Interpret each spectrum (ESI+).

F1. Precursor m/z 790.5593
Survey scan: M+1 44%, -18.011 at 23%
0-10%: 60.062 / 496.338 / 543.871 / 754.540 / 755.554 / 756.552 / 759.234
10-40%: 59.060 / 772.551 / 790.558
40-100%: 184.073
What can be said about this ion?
Ion formula C42H81NO10P+; adduct and structure open. Likely class: Glycerophospholipids. (p = 0.99). It comes off at 4.7 min. CE 20.
Peak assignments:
- m/z 184.073 C5H15NO4P+
- m/z 754.540 C42H77NO8P+ (2 H2O lost)
- m/z 772.551 C42H79NO9P+ (H2O lost)
- m/z 790.558 precursor

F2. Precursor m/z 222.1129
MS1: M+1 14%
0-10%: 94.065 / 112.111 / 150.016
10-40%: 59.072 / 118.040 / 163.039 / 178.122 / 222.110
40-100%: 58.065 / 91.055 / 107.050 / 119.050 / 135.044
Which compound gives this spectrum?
Ion formula C12H16NO3+; adduct and structure open. (p = 1.00). It comes off at 3.3 min. CE 20.
Peak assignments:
- m/z 58.065 C3H8N+ (C9H8O3 lost)
- m/z 91.055 C7H7+ (C5H9NO3 lost)
- m/z 94.065 C6H8N+ (C6H8O3 lost)
- m/z 107.050 C7H7O+ (C5H9NO2 lost)
- m/z 119.050 C8H7O+ (C4H9NO2 lost)
- m/z 135.044 C8H7O2+ (C4H9NO lost)
- m/z 163.039 C9H7O3+ (C3H9N lost)
- m/z 178.122 C11H16NO+ (CO2 lost)
- m/z 222.110 precursor

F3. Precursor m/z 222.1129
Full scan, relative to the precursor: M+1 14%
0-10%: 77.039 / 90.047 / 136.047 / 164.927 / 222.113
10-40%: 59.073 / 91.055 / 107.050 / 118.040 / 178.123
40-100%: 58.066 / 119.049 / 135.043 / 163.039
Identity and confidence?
Ion formula C12H16NO3+; adduct and structure open. (p = 1.00). It comes off at 3.4 min. CE 20.
Peak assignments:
- m/z 58.066 C3H8N+ (C9H8O3 lost)
- m/z 77.039 C6H5+ (C6H11NO3 lost)
- m/z 91.055 C7H7+ (C5H9NO3 lost)
- m/z 107.050 C7H7O+ (C5H9NO2 lost)
- m/z 118.040 C8H6O+•
- m/z 119.049 C8H7O+ (C4H9NO2 lost)
- m/z 135.043 C8H7O2+ (C4H9NO lost)
- m/z 163.039 C9H7O3+ (C3H9N lost)
- m/z 178.123 C11H16NO+ (CO2 lost)
- m/z 222.113 precursor

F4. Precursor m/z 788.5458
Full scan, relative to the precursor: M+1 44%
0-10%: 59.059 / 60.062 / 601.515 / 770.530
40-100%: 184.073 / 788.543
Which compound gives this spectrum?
Ion formula C42H79NO10P+; adduct and structure open. (p = 0.98). It comes off at 4.5 min. CE 20.
Peak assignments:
- m/z 184.073 C5H15NO4P+
- m/z 788.543 precursor

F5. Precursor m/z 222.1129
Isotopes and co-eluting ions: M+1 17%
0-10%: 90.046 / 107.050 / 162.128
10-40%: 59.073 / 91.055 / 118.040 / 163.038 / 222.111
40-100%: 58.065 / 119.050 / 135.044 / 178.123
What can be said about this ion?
Ion formula C12H16NO3+; adduct and structure open. (p = 1.00). It comes off at 4.7 min. CE 20.
Peak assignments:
- m/z 58.065 C3H8N+ (C9H8O3 lost)
- m/z 91.055 C7H7+ (C5H9NO3 lost)
- m/z 107.050 C7H7O+ (C5H9NO2 lost)
- m/z 119.050 C8H7O+ (C4H9NO2 lost)
- m/z 135.044 C8H7O2+ (C4H9NO lost)
- m/z 163.038 C9H7O3+ (C3H9N lost)
- m/z 178.123 C11H16NO+ (CO2 lost)
- m/z 222.111 precursor

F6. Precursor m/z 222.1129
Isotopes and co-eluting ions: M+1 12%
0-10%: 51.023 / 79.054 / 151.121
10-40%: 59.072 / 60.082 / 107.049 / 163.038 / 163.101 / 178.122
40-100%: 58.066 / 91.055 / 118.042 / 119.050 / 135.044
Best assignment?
Ion formula C12H16NO3+; adduct and structure open. (p = 1.00). It comes off at 3.8 min. CE 20.
Peak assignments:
- m/z 51.023 C4H3+ (C8H13NO3 lost)
- m/z 58.066 C3H8N+ (C9H8O3 lost)
- m/z 60.082 C3H10N+ (C9H6O3 lost)
- m/z 79.054 C6H7+ (C6H9NO3 lost)
- m/z 91.055 C7H7+ (C5H9NO3 lost)
- m/z 107.049 C7H7O+ (C5H9NO2 lost)
- m/z 118.042 C8H6O+•
- m/z 119.050 C8H7O+ (C4H9NO2 lost)
- m/z 135.044 C8H7O2+ (C4H9NO lost)
- m/z 178.122 C11H16NO+ (CO2 lost)

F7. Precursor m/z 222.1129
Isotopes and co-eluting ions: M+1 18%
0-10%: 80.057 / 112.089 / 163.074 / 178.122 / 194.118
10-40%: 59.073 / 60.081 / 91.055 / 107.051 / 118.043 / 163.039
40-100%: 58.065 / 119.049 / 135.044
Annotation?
Ion formula C12H16NO3+; adduct and structure open. (p = 1.00). It comes off at 3.1 min. CE 20.
Peak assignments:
- m/z 58.065 C3H8N+ (C9H8O3 lost)
- m/z 60.081 C3H10N+ (C9H6O3 lost)
- m/z 91.055 C7H7+ (C5H9NO3 lost)
- m/z 119.049 C8H7O+ (C4H9NO2 lost)
- m/z 135.044 C8H7O2+ (C4H9NO lost)
- m/z 163.039 C9H7O3+ (C3H9N lost)
- m/z 163.074 C10H11O2+ (C2H5NO lost)
- m/z 178.122 C11H16NO+ (CO2 lost)
- m/z 194.118 C11H16NO2+ (CO lost)

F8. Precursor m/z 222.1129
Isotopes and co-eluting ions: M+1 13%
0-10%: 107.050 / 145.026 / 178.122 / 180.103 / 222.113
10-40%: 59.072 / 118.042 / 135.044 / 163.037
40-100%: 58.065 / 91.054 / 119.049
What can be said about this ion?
Ion formula C12H16NO3+; adduct and structure open. (p = 1.00). It comes off at 3.5 min. CE 20.
Peak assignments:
- m/z 58.065 C3H8N+ (C9H8O3 lost)
- m/z 91.054 C7H7+ (C5H9NO3 lost)
- m/z 107.050 C7H7O+ (C5H9NO2 lost)
- m/z 118.042 C8H6O+•
- m/z 119.049 C8H7O+ (C4H9NO2 lost)
- m/z 135.044 C8H7O2+ (C4H9NO lost)
- m/z 178.122 C11H16NO+ (CO2 lost)
- m/z 222.113 precursor

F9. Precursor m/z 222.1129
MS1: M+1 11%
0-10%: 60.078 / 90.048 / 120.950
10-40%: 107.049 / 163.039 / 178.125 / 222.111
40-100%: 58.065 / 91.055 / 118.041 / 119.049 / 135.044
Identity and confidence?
Ion formula C12H16NO3+; adduct and structure open. (p = 1.00). It comes off at 3.1 min. CE 20.
Peak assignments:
- m/z 58.065 C3H8N+ (C9H8O3 lost)
- m/z 91.055 C7H7+ (C5H9NO3 lost)
- m/z 107.049 C7H7O+ (C5H9NO2 lost)
- m/z 118.041 C8H6O+•
- m/z 119.049 C8H7O+ (C4H9NO2 lost)
- m/z 135.044 C8H7O2+ (C4H9NO lost)
- m/z 163.039 C9H7O3+ (C3H9N lost)
- m/z 222.111 precursor

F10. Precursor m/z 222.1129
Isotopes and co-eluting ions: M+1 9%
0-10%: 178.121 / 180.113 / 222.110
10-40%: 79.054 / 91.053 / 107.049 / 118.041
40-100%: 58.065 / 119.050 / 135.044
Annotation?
Ion formula C12H16NO3+; adduct and structure open. (p = 1.00). It comes off at 4.1 min. CE 20.
Peak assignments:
- m/z 58.065 C3H8N+ (C9H8O3 lost)
- m/z 79.054 C6H7+ (C6H9NO3 lost)
- m/z 107.049 C7H7O+ (C5H9NO2 lost)
- m/z 118.041 C8H6O+•
- m/z 119.050 C8H7O+ (C4H9NO2 lost)
- m/z 135.044 C8H7O2+ (C4H9NO lost)
- m/z 222.110 precursor

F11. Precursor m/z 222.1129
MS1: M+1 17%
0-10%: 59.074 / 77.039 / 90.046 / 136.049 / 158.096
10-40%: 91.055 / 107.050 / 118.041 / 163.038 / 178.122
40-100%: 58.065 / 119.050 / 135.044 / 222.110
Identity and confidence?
Ion formula C12H16NO3+; adduct and structure open. (p = 1.00). It comes off at 4.5 min. CE 20.
Peak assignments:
- m/z 58.065 C3H8N+ (C9H8O3 lost)
- m/z 77.039 C6H5+ (C6H11NO3 lost)
- m/z 91.055 C7H7+ (C5H9NO3 lost)
- m/z 107.050 C7H7O+ (C5H9NO2 lost)
- m/z 118.041 C8H6O+•
- m/z 119.050 C8H7O+ (C4H9NO2 lost)
- m/z 135.044 C8H7O2+ (C4H9NO lost)
- m/z 158.096 C11H12N+ (CH2O2 + H2O lost)
- m/z 163.038 C9H7O3+ (C3H9N lost)
- m/z 178.122 C11H16NO+ (CO2 lost)
- m/z 222.110 precursor

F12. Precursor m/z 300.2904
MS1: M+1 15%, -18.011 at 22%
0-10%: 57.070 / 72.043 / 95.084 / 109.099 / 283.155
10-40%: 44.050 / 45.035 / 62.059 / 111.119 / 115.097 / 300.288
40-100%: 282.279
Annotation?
Ion formula C18H38NO2+; adduct and structure open. (p = 0.99). It comes off at 3.0 min. CE 20.
Peak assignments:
- m/z 44.050 C2H6N+
- m/z 57.070 C4H9+
- m/z 62.059 C2H8NO+
- m/z 282.279 C18H36NO+ (H2O lost)
- m/z 300.288 precursor

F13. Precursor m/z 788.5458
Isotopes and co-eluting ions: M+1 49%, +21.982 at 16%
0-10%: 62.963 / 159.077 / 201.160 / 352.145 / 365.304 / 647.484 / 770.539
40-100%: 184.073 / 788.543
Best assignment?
Ion formula C42H79NO10P+; adduct and structure open. (p = 0.92). It comes off at 4.2 min. CE 20.
Peak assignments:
- m/z 184.073 C5H15NO4P+
- m/z 788.543 precursor

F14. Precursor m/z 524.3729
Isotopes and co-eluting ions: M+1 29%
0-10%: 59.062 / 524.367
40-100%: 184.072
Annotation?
Ion formula C26H55NO7P+; adduct and structure open. Likely class: Glycerophospholipids. (p = 1.00). It comes off at 3.3 min. CE 20.
Peak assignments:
- m/z 184.072 C5H15NO4P+
- m/z 524.367 precursor

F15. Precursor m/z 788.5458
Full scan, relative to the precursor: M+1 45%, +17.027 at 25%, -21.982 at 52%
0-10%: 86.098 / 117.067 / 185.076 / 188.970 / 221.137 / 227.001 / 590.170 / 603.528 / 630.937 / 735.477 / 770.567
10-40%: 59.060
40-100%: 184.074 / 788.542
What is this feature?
Ion formula C42H79NO10P+; adduct and structure open. (p = 0.99). It comes off at 4.6 min. CE 20.
Peak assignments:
- m/z 184.074 C5H15NO4P+
- m/z 788.542 precursor

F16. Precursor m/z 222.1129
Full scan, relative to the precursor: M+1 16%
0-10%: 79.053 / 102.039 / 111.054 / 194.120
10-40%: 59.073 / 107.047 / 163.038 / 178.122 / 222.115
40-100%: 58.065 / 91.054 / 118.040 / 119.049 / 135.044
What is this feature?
Ion formula C12H16NO3+; adduct and structure open. (p = 1.00). It comes off at 3.3 min. CE 20.
Peak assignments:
- m/z 58.065 C3H8N+ (C9H8O3 lost)
- m/z 79.053 C6H7+ (C6H9NO3 lost)
- m/z 91.054 C7H7+ (C5H9NO3 lost)
- m/z 119.049 C8H7O+ (C4H9NO2 lost)
- m/z 135.044 C8H7O2+ (C4H9NO lost)
- m/z 163.038 C9H7O3+ (C3H9N lost)
- m/z 178.122 C11H16NO+ (CO2 lost)

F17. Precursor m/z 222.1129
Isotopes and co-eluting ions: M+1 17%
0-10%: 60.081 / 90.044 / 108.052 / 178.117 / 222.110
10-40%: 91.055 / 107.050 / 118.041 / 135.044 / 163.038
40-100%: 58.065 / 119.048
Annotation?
Ion formula C12H16NO3+; adduct and structure open. (p = 1.00). It comes off at 4.2 min. CE 20.
Peak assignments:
- m/z 58.065 C3H8N+ (C9H8O3 lost)
- m/z 60.081 C3H10N+ (C9H6O3 lost)
- m/z 91.055 C7H7+ (C5H9NO3 lost)
- m/z 107.050 C7H7O+ (C5H9NO2 lost)
- m/z 118.041 C8H6O+•
- m/z 119.048 C8H7O+ (C4H9NO2 lost)
- m/z 135.044 C8H7O2+ (C4H9NO lost)
- m/z 163.038 C9H7O3+ (C3H9N lost)
- m/z 222.110 precursor

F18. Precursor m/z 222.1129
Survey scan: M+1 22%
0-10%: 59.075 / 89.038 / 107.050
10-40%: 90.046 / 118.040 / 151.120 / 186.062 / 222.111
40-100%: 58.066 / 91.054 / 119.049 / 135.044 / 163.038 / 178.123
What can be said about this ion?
Ion formula C12H16NO3+; adduct and structure open. (p = 1.00). It comes off at 3.6 min. CE 20.
Peak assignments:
- m/z 58.066 C3H8N+ (C9H8O3 lost)
- m/z 89.038 C7H5+ (C5H11NO3 lost)
- m/z 90.046 C7H6+•
- m/z 91.054 C7H7+ (C5H9NO3 lost)
- m/z 107.050 C7H7O+ (C5H9NO2 lost)
- m/z 119.049 C8H7O+ (C4H9NO2 lost)
- m/z 135.044 C8H7O2+ (C4H9NO lost)
- m/z 163.038 C9H7O3+ (C3H9N lost)
- m/z 178.123 C11H16NO+ (CO2 lost)
- m/z 222.111 precursor

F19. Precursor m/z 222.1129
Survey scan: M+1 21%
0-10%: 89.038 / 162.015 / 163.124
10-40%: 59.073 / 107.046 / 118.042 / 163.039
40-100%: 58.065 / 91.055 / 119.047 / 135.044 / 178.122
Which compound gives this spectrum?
Ion formula C12H16NO3+; adduct and structure open. (p = 1.00). It comes off at 4.5 min. CE 20.
Peak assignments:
- m/z 58.065 C3H8N+ (C9H8O3 lost)
- m/z 89.038 C7H5+ (C5H11NO3 lost)
- m/z 91.055 C7H7+ (C5H9NO3 lost)
- m/z 118.042 C8H6O+•
- m/z 135.044 C8H7O2+ (C4H9NO lost)
- m/z 163.039 C9H7O3+ (C3H9N lost)
- m/z 178.122 C11H16NO+ (CO2 lost)

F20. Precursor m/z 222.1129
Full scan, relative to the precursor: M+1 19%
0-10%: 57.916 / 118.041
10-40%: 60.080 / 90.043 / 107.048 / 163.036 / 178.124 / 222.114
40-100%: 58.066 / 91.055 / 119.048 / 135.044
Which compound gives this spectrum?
Ion formula C12H16NO3+; adduct and structure open. (p = 1.00). It comes off at 3.7 min. CE 20.
Peak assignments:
- m/z 58.066 C3H8N+ (C9H8O3 lost)
- m/z 60.080 C3H10N+ (C9H6O3 lost)
- m/z 91.055 C7H7+ (C5H9NO3 lost)
- m/z 119.048 C8H7O+ (C4H9NO2 lost)
- m/z 135.044 C8H7O2+ (C4H9NO lost)
- m/z 222.114 precursor

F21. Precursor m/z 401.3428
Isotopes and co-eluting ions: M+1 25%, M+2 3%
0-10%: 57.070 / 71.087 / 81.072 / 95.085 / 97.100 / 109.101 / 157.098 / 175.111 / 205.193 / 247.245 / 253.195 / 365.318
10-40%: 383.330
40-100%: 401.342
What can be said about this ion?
Ion formula C27H45O2+; adduct and structure open. (p = 1.00). It comes off at 4.5 min. CE 20.
Peak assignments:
- m/z 57.070 C4H9+
- m/z 95.085 C7H11+
- m/z 109.101 C8H13+
- m/z 175.111 C12H15O+
- m/z 383.330 C27H43O+ (H2O lost)
- m/z 401.342 precursor
Ranked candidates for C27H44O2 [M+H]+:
- 7-Oxocholesterol, CC(C)CCCC(C)C1CCC2C3C(=O)C=C4CC(O)CCC4(C)C3CCC12C: 0.26
- alfacalcidol, C=C1C(=CC=C2CCCC3(C)C2CCC3C(C)CCCC(C)C)CC(O)CC1O: 0.12
- CC(C)CCCC(C)C1CCC2C3C(C=O)=C4CC(O)CCC4(C)C3CCC12C: 0.06
- not listed: 0.56

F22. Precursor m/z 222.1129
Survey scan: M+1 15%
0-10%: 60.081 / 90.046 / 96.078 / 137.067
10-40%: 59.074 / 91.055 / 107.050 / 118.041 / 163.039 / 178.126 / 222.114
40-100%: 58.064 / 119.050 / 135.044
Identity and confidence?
Ion formula C12H16NO3+; adduct and structure open. (p = 1.00). It comes off at 4.0 min. CE 20.
Peak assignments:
- m/z 58.064 C3H8N+ (C9H8O3 lost)
- m/z 60.081 C3H10N+ (C9H6O3 lost)
- m/z 91.055 C7H7+ (C5H9NO3 lost)
- m/z 107.050 C7H7O+ (C5H9NO2 lost)
- m/z 118.041 C8H6O+•
- m/z 119.050 C8H7O+ (C4H9NO2 lost)
- m/z 135.044 C8H7O2+ (C4H9NO lost)
- m/z 163.039 C9H7O3+ (C3H9N lost)
- m/z 222.114 precursor

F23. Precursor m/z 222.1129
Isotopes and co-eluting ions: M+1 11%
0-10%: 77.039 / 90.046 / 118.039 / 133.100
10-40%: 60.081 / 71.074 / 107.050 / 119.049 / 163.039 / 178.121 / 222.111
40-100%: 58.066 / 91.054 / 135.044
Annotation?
Ion formula C12H16NO3+; adduct and structure open. (p = 1.00). It comes off at 4.4 min. CE 20.
Peak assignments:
- m/z 58.066 C3H8N+ (C9H8O3 lost)
- m/z 60.081 C3H10N+ (C9H6O3 lost)
- m/z 77.039 C6H5+ (C6H11NO3 lost)
- m/z 91.054 C7H7+ (C5H9NO3 lost)
- m/z 107.050 C7H7O+ (C5H9NO2 lost)
- m/z 119.049 C8H7O+ (C4H9NO2 lost)
- m/z 135.044 C8H7O2+ (C4H9NO lost)
- m/z 163.039 C9H7O3+ (C3H9N lost)
- m/z 222.111 precursor

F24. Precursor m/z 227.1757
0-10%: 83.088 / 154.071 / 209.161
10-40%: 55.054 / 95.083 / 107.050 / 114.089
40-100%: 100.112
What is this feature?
Ion formula C12H23N2O2+; adduct and structure open. (p = 0.99). It comes off at 3.3 min. CE 20.
Peak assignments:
- m/z 55.054 C4H7+ (C8H16N2O2 lost)
- m/z 100.112 C6H14N+ (C6H9NO2 lost)
- m/z 107.050 C7H7O+ (C5H16N2O lost)
Ranked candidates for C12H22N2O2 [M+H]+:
- 1,8-diazacyclotetradecane-2,7-dione, O=C1CCCCC(=O)NCCCCCCN1: 0.27
- not listed: 0.73

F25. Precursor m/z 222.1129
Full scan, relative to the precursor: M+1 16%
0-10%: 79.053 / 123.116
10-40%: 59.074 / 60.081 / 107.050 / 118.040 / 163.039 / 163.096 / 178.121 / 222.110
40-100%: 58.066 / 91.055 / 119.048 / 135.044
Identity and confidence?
Ion formula C12H16NO3+; adduct and structure open. (p = 1.00). It comes off at 3.5 min. CE 20.
Peak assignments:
- m/z 58.066 C3H8N+ (C9H8O3 lost)
- m/z 60.081 C3H10N+ (C9H6O3 lost)
- m/z 91.055 C7H7+ (C5H9NO3 lost)
- m/z 107.050 C7H7O+ (C5H9NO2 lost)
- m/z 119.048 C8H7O+ (C4H9NO2 lost)
- m/z 123.116 C9H15+ (C3HNO3 lost)
- m/z 135.044 C8H7O2+ (C4H9NO lost)
- m/z 163.039 C9H7O3+ (C3H9N lost)
- m/z 222.110 precursor

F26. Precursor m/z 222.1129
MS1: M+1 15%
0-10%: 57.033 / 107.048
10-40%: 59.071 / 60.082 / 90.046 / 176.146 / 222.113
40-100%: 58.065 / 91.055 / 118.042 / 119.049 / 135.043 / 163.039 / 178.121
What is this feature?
Ion formula C12H16NO3+; adduct and structure open. (p = 1.00). It comes off at 4.1 min. CE 20.
Peak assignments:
- m/z 57.033 C3H5O+ (C9H11NO2 lost)
- m/z 58.065 C3H8N+ (C9H8O3 lost)
- m/z 60.082 C3H10N+ (C9H6O3 lost)
- m/z 90.046 C7H6+•
- m/z 91.055 C7H7+ (C5H9NO3 lost)
- m/z 118.042 C8H6O+•
- m/z 119.049 C8H7O+ (C4H9NO2 lost)
- m/z 135.043 C8H7O2+ (C4H9NO lost)
- m/z 163.039 C9H7O3+ (C3H9N lost)
- m/z 222.113 precursor

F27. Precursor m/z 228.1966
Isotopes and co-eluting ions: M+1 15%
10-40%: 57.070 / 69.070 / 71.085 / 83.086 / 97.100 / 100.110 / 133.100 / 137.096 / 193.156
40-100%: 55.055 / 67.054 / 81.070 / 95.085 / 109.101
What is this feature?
Ion formula C13H26NO2+; adduct and structure open. (p = 0.98). It comes off at 3.9 min. CE 20.
Peak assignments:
- m/z 57.070 C4H9+ (C9H17NO2 lost)
- m/z 67.054 C5H7+ (C8H19NO2 lost)
- m/z 69.070 C5H9+ (C8H17NO2 lost)
- m/z 71.085 C5H11+ (C8H15NO2 lost)
- m/z 81.070 C6H9+ (C7H17NO2 lost)
- m/z 83.086 C6H11+ (C7H15NO2 lost)
- m/z 95.085 C7H11+ (C6H15NO2 lost)
- m/z 97.100 C7H13+ (C6H13NO2 lost)
- m/z 109.101 C8H13+ (C5H13NO2 lost)
Ranked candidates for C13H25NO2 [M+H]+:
- 13-aminotridec-8-enoic acid, NCCCCC=CCCCCCCC(=O)O: 0.35
- not listed: 0.65

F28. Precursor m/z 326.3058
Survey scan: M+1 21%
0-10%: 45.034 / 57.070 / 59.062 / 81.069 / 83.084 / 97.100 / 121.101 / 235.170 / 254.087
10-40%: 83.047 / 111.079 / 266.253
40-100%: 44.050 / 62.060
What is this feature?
[M+H]+ of NAE 18:1, C20H39NO2 (rule-based lipid annotation). It comes off at 3.4 min. CE 20.
Peak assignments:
- m/z 44.050 C2H6N+
- m/z 45.034 C2H5O+
- m/z 57.070 C4H9+
- m/z 62.060 C2H8NO+
- m/z 81.069 C6H9+
- m/z 121.101 C9H13+

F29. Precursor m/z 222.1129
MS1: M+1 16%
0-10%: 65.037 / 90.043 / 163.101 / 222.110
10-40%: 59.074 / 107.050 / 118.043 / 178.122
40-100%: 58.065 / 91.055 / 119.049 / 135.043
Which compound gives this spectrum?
Ion formula C12H16NO3+; adduct and structure open. (p = 1.00). It comes off at 3.2 min. CE 20.
Peak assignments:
- m/z 58.065 C3H8N+ (C9H8O3 lost)
- m/z 107.050 C7H7O+ (C5H9NO2 lost)
- m/z 119.049 C8H7O+ (C4H9NO2 lost)
- m/z 135.043 C8H7O2+ (C4H9NO lost)
- m/z 178.122 C11H16NO+ (CO2 lost)

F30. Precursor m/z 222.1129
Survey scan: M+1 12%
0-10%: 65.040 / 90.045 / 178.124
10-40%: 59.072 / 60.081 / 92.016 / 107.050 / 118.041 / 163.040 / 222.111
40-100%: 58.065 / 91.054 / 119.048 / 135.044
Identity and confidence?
Ion formula C12H16NO3+; adduct and structure open. (p = 1.00). It comes off at 3.9 min. CE 20.
Peak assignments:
- m/z 58.065 C3H8N+ (C9H8O3 lost)
- m/z 60.081 C3H10N+ (C9H6O3 lost)
- m/z 91.054 C7H7+ (C5H9NO3 lost)
- m/z 118.041 C8H6O+•
- m/z 119.048 C8H7O+ (C4H9NO2 lost)
- m/z 135.044 C8H7O2+ (C4H9NO lost)
- m/z 163.040 C9H7O3+ (C3H9N lost)
- m/z 222.111 precursor

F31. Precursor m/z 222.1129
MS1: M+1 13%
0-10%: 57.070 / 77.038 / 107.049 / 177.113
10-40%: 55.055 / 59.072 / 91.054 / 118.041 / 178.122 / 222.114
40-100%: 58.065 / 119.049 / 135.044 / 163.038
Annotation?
Ion formula C12H16NO3+; adduct and structure open. (p = 1.00). It comes off at 3.9 min. CE 20.
Peak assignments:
- m/z 57.070 C4H9+ (C8H7NO3 lost)
- m/z 58.065 C3H8N+ (C9H8O3 lost)
- m/z 77.038 C6H5+ (C6H11NO3 lost)
- m/z 91.054 C7H7+ (C5H9NO3 lost)
- m/z 107.049 C7H7O+ (C5H9NO2 lost)
- m/z 118.041 C8H6O+•
- m/z 119.049 C8H7O+ (C4H9NO2 lost)
- m/z 135.044 C8H7O2+ (C4H9NO lost)
- m/z 163.038 C9H7O3+ (C3H9N lost)
- m/z 178.122 C11H16NO+ (CO2 lost)
- m/z 222.114 precursor

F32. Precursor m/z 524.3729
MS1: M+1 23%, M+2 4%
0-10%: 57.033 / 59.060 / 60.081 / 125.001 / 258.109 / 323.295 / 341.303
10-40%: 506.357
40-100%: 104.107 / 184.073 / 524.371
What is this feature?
Fragments are those of a lysophosphatidylcholine. Mass fits LPC 18:0, C26H54NO7P, as [M+H]+. Branching and the place of the chain on the backbone are not determined. It comes off at 3.5 min. CE 20.
Peak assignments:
- m/z 57.033 C3H5O+
- m/z 60.081 C3H10N+
- m/z 104.107 C5H14NO+
- m/z 184.073 C5H15NO4P+
- m/z 258.109 C8H21NO6P+
- m/z 323.295 C21H39O2+
- m/z 524.371 precursor

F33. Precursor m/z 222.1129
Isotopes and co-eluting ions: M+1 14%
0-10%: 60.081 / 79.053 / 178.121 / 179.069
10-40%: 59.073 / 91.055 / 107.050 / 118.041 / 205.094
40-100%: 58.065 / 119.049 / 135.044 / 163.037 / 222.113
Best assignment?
Ion formula C12H16NO3+; adduct and structure open. (p = 1.00). It comes off at 4.3 min. CE 20.
Peak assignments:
- m/z 58.065 C3H8N+ (C9H8O3 lost)
- m/z 60.081 C3H10N+ (C9H6O3 lost)
- m/z 79.053 C6H7+ (C6H9NO3 lost)
- m/z 91.055 C7H7+ (C5H9NO3 lost)
- m/z 107.050 C7H7O+ (C5H9NO2 lost)
- m/z 118.041 C8H6O+•
- m/z 119.049 C8H7O+ (C4H9NO2 lost)
- m/z 135.044 C8H7O2+ (C4H9NO lost)
- m/z 222.113 precursor

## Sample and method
Source given for the study: Mesocricetus auratus
Mass spectrometer: Agilent 6545 QTOF
Run details: chromatography: Reversed phase; Agilent InfinityLab Poroshell 120 EC-C18 (100 x 3mm,2.7um); material: Brain
Data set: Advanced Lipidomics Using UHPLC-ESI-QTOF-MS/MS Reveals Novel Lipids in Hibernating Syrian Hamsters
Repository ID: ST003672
